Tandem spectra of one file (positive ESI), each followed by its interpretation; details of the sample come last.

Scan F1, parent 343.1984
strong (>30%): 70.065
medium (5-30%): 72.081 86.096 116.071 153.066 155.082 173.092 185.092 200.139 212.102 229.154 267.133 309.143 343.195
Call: C15H27N4O5+; most likely C15H26N4O5 as [M+H]+. No structure assigned. Class: Carboxylic acids and derivatives. RT = 1.2 min.
Peak formulas, by exact mass: 70.065: C4H8N+; 72.081: C4H10N+; 86.096: C5H12N+; 116.071: C5H10NO2+; 153.066: C7H9N2O2+; 155.082: C7H11N2O2+; 173.092: C7H13N2O3+; 185.092: C8H13N2O3+; 200.139: C9H18N3O2+; 212.102: C9H14N3O3+; 229.154: C11H21N2O3+; 267.133: C13H19N2O4+ (loss of C2H8N2O); 343.195: C15H27N4O5+ precursor
Structure candidates for C15H26N4O5 [M+H]+, most likely first: Asn-Ile-Pro, CCC(C)C(NC(=O)C(N)CC(N)=O)C(=O)N1CCCC1C(=O)O, p=0.11; Asn-Leu-Pro, CC(C)CC(NC(=O)C(N)CC(N)=O)C(=O)N1CCCC1C(=O)O, p=0.06; other, p=0.83

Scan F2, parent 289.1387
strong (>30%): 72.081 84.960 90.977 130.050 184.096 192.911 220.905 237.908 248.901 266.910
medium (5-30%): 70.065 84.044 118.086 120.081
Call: C12H21N2O6+; most likely C12H20N2O6 as [M+H]+. No structure assigned. Class: Carboxylic acids and derivatives. RT = 1.1 min.
Peak formulas, by exact mass: 70.065: C4H8N+; 72.081: C4H10N+; 84.044: C4H6NO+; 118.086: C5H12NO2+; 120.081: C8H10N+; 130.050: C5H8NO3+; 184.096: C9H14NO3+
Structure candidates for C12H20N2O6 [M+H]+, most likely first: CC(=O)NC(CCC(=O)NC(C(=O)O)C(C)C)C(=O)O (in silico), p=0.13; CCCC(NC(=O)CCC(NC(C)=O)C(=O)O)C(=O)O, p=0.05; other, p=0.82

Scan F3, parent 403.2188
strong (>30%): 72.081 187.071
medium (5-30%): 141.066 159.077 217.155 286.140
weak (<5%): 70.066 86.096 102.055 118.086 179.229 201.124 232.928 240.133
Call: C17H31N4O7+; most likely C17H30N4O7 as [M+H]+. No structure assigned. Class: Polypeptides. RT = 1.1 min.
Peak formulas, by exact mass: 72.081: C4H10N+; 141.066: C6H9N2O2+; 159.077: C6H11N2O3+; 187.071: C7H11N2O4+; 217.155: C10H21N2O3+; 286.140: C12H20N3O5+

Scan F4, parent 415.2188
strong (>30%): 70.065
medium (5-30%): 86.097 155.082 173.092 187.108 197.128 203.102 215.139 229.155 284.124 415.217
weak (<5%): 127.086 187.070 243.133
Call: C18H31N4O7+; most likely C18H30N4O7 as [M+H]+. No structure assigned. Class: Polypeptides. RT = 1.1 min.
Peak formulas, by exact mass: 70.065: C4H8N+; 86.097: C5H12N+; 127.086: C6H11N2O+; 155.082: C7H11N2O2+; 173.092: C7H13N2O3+; 187.108: C8H15N2O3+; 197.128: C10H17N2O2+; 203.102: C8H15N2O4+; 215.139: C10H19N2O3+; 229.155: C11H21N2O3+; 284.124: C12H18N3O5+; 415.217: C18H31N4O7+ precursor
Structure candidates for C18H30N4O7 [M+H]+, most likely first: CC(C)CC(NC(=O)C(CCC(=O)O)NC(=O)CNC(=O)C1CCCN1)C(=O)O (in silico), p=0.11; CCC(C)C(NC(=O)C(CCC(=O)O)NC(=O)CNC(=O)C1CCCN1)C(=O)O (in silico), p=0.08; other, p=0.81

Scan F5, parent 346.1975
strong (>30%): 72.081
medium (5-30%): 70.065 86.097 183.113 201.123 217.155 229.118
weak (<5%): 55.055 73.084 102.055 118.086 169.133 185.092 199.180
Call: C15H28N3O6+; most likely C15H27N3O6 as [M+H]+. No structure assigned. RT = 1.2 min.
Peak formulas, by exact mass: 70.065: C4H8N+; 72.081: C4H10N+; 86.097: C5H12N+; 183.113: C9H15N2O2+; 201.123: C9H17N2O3+; 217.155: C10H21N2O3+; 229.118: C10H17N2O4+

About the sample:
Organism: Mus musculus
Mass spectrometer: Q Exactive
Preparation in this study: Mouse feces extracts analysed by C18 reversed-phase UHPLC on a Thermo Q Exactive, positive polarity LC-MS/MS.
Run details: genotype: Fpr1 knockout; medium: high-fat diet; material: feces
Project: SEED - Fpr1
Repository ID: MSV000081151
